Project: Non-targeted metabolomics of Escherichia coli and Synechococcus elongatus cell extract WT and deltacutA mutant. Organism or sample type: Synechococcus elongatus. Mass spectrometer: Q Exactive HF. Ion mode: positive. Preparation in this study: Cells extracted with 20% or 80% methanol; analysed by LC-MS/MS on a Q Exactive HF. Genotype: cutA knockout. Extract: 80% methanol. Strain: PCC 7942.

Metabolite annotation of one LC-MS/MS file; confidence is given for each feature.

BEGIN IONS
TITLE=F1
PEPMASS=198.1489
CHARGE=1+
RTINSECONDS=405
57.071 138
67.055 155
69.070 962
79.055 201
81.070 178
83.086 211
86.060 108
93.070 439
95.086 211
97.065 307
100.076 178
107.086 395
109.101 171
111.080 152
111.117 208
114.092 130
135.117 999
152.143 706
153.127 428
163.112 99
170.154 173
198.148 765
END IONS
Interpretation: Composition C11H20NO2+; not identified further. (p = 1.00).
Structure candidates, most likely first: 0.09 azacyclododecane-2,12-dione, O=C1CCCCCCCCCC(=O)N1 as [M+H]+; 0.03 11-amino-11-oxoundecanoic acid, NC(=O)CCCCCCCCCC(=O)O as [M+H-H2O]+ (in silico); 0.88 none of these

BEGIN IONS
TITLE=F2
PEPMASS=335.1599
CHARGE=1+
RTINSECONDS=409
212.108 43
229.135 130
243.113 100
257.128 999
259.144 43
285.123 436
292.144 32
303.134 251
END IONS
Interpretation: Assigned ions: 285.123 C16H17N2O3+, 257.128 C15H17N2O2+. C17H23N2O5+; most likely C17H22N2O5 as [M+H]+. No structure assigned. (p = 0.93)

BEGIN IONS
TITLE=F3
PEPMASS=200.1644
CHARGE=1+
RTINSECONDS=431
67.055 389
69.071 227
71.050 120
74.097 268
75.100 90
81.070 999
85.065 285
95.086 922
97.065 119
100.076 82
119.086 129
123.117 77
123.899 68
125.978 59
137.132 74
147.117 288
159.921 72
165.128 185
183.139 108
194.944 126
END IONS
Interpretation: Composition C11H22NO2+; not identified further. (p = 0.99)

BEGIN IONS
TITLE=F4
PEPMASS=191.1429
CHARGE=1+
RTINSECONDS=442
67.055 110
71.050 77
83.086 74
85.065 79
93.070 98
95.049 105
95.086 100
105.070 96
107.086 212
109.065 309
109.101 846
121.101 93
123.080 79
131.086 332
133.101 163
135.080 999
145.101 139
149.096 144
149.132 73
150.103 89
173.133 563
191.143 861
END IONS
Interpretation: Main product ions: 173.133 C13H17+, 135.080 C9H11O+, 109.101 C8H13+. Composition C13H19O+; not identified further. (p = 1.00).
Structure candidates for C13H18O [M+H]+, most likely first: 0.23 4-(2,6,6-trimethylcyclohex-2-en-1-ylidene)but-3-en-2-one, CC(=O)C=C=C1C(C)=CCCC1(C)C; 0.08 4-(6,6-dimethyl-2-bicyclo[3.1.1]hept-2-enyl)but-3-en-2-one, CC(=O)C=CC1=CCC2CC1C2(C)C; 0.69 none of these

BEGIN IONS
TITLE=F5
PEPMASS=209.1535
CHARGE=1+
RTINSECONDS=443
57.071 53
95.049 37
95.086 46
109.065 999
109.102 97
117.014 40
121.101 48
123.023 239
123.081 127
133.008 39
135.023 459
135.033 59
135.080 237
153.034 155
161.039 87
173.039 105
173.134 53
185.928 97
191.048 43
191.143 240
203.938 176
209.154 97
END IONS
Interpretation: Composition C13H21O2+; not identified further. (p = 1.00)
